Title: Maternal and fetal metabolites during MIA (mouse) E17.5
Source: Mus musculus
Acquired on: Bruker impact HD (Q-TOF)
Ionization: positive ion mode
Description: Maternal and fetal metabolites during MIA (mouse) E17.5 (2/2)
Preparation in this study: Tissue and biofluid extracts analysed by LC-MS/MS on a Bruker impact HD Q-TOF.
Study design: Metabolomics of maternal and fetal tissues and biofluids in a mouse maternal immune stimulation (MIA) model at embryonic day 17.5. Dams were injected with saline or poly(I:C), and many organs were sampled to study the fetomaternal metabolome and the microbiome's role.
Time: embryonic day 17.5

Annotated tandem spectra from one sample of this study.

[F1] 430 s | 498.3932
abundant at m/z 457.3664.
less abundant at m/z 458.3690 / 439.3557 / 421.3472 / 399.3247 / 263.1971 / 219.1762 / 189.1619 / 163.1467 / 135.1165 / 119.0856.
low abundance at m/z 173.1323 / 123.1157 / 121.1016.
Composition C32H52NO3+; not identified further. This ion alone may not settle the call.
Peak formulas, by exact mass: 119.0856 = C9H11+; 121.1016 = C9H13+; 123.1157 = C9H15+; 135.1165 = C10H15+; 163.1467 = C12H19+; 173.1323 = C13H17+; 399.3247 = C27H43O2+ loss of C5H9NO; 439.3557 = C30H47O2+ loss of C2H5NO; 457.3664 = C30H49O3+ loss of C2H3N

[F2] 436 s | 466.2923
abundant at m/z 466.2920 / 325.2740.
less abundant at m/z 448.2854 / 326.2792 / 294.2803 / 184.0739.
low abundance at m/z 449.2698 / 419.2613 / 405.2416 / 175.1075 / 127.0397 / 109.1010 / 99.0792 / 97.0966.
Composition C22H45NO7P+; not identified further.
Peak formulas, by exact mass: 99.0792 = C6H11O+; 109.1010 = C8H13+; 325.2740 = C20H37O3+; 466.2920 = C22H45NO7P+ precursor

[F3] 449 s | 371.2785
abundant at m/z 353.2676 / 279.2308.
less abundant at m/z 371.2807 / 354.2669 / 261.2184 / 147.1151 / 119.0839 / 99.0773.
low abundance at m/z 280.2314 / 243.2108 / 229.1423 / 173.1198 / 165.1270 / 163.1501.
Composition C21H39O5+; not identified further.
Peak formulas, by exact mass: 165.1270 = C11H17O+; 229.1423 = C12H21O4+; 243.2108 = C18H27+; 279.2308 = C18H31O2+ loss of C3H8O3; 353.2676 = C21H37O4+ loss of H2O; 371.2807 = C21H39O5+ precursor

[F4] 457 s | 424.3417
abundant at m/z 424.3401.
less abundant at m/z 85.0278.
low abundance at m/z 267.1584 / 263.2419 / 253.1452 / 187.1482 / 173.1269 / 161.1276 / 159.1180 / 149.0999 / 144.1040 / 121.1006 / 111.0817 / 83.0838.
Composition C25H46NO4+; not identified further. Class: Fatty Acyls.
Peak formulas, by exact mass: 85.0278 = C4H5O2+; 121.1006 = C9H13+; 187.1482 = C14H19+; 267.1584 = C15H23O4+; 424.3401 = C25H46NO4+ precursor

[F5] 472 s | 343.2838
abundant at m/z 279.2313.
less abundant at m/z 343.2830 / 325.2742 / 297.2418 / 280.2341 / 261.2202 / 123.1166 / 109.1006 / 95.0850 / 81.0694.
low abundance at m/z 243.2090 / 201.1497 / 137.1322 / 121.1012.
Composition C20H39O4+; not identified further. Class: Fatty Acyls.
Peak formulas, by exact mass: 81.0694 = C6H9+; 95.0850 = C7H11+; 109.1006 = C8H13+; 121.1012 = C9H13+; 123.1166 = C9H15+; 137.1322 = C10H17+; 243.2090 = C18H27+; 261.2202 = C18H29O+ loss of C2H10O3; 279.2313 = C18H31O2+ loss of C2H8O2; 297.2418 = C18H33O3+ loss of C2H6O; 343.2830 = C20H39O4+ precursor

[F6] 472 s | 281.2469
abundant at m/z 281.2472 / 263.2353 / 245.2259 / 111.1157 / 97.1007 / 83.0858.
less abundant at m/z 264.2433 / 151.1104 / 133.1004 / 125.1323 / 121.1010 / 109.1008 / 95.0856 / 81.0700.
Ion C18H33O2+, likely [M+H]+ of C18H32O2; structure open.
Peak formulas, by exact mass: 81.0700 = C6H9+; 83.0858 = C6H11+; 95.0856 = C7H11+; 97.1007 = C7H13+; 109.1008 = C8H13+; 111.1157 = C8H15+; 121.1010 = C9H13+; 125.1323 = C9H17+; 133.1004 = C10H13+; 151.1104 = C10H15O+; 245.2259 = C18H29+ loss of 2 H2O; 263.2353 = C18H31O+ loss of H2O; 281.2472 = C18H33O2+ precursor

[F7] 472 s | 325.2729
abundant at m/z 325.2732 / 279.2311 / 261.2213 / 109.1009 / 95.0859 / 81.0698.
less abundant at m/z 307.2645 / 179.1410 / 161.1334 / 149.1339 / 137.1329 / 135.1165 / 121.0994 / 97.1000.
Composition C20H37O3+; not identified further.
Peak formulas, by exact mass: 81.0698 = C6H9+; 95.0859 = C7H11+; 97.1000 = C7H13+; 109.1009 = C8H13+; 135.1165 = C10H15+; 137.1329 = C10H17+; 261.2213 = C18H29O+ loss of C2H8O2; 279.2311 = C18H31O2+ loss of C2H6O; 325.2732 = C20H37O3+ precursor

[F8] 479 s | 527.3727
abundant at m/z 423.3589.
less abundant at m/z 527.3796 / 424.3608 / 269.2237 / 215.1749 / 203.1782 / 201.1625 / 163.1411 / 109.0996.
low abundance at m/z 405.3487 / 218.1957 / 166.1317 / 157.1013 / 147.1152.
Composition C33H51O5+; not identified further.
Peak formulas, by exact mass: 157.1013 = C12H13+; 201.1625 = C15H21+; 203.1782 = C15H23+; 405.3487 = C30H45+; 423.3589 = C30H47O+
Chance of each structure for C33H50O5 [M+H]+: CC1(C)CCC2(COC(=O)CC(=O)O)CCC3(C)C(=CCC4C5(C)CCC(=O)C(C)(C)C5CCC43C)C2C1: 0.20; none of these: 0.80

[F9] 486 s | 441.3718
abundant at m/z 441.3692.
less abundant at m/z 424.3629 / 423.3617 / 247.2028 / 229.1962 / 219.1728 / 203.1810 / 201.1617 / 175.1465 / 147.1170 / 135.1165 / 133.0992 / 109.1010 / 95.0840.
Composition C30H49O2+; not identified further.
Peak formulas, by exact mass: 109.1010 = C8H13+; 135.1165 = C10H15+; 147.1170 = C11H15+; 175.1465 = C13H19+; 219.1728 = C15H23O+; 423.3617 = C30H47O+ loss of H2O

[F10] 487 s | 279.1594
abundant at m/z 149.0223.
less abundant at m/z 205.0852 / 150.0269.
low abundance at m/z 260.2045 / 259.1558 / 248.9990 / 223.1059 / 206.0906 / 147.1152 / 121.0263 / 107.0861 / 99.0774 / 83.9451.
Ion C16H23O4+, likely [M+H]+ of C16H22O4; structure open. Class: Benzene and substituted derivatives.
Peak formulas, by exact mass: 149.0223 = C8H5O3+; 205.0852 = C12H13O3+ loss of C4H10O
Chance of each structure for C16H22O4 [M+H]+: Dibutyl phthalate, CCCCOC(=O)c1ccccc1C(=O)OCCCC: 0.26; Butyl isobutyl phthalate, CCCCOC(=O)c1ccccc1C(=O)OCC(C)C: 0.10; Diisobutyl phthalate, CC(C)COC(=O)c1ccccc1C(=O)OCC(C)C: 0.05; Octyl hydrogen phthalate, CCCCCCCCOC(=O)c1ccccc1C(=O)O: 0.04; none of these: 0.55

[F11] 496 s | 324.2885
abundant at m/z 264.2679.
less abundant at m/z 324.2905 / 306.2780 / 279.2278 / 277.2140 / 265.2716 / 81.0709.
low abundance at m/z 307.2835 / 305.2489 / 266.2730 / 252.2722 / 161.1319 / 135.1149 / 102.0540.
Composition C20H38NO2+; not identified further.
Peak formulas, by exact mass: 102.0540 = C4H8NO2+; 161.1319 = C12H17+; 264.2679 = C18H34N+ loss of C2H4O2; 306.2780 = C20H36NO+ loss of H2O; 324.2905 = C20H38NO2+ precursor

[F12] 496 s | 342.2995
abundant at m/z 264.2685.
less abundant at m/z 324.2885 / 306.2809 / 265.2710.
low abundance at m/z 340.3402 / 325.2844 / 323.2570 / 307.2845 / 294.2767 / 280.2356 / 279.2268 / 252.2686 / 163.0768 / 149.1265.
Composition C20H40NO3+; not identified further. This ion alone may not settle the call.
Peak formulas, by exact mass: 252.2686 = C17H34N+ loss of C3H6O3; 264.2685 = C18H34N+ loss of C2H6O3; 294.2767 = C19H36NO+ loss of CH4O2; 324.2885 = C20H38NO2+ loss of H2O
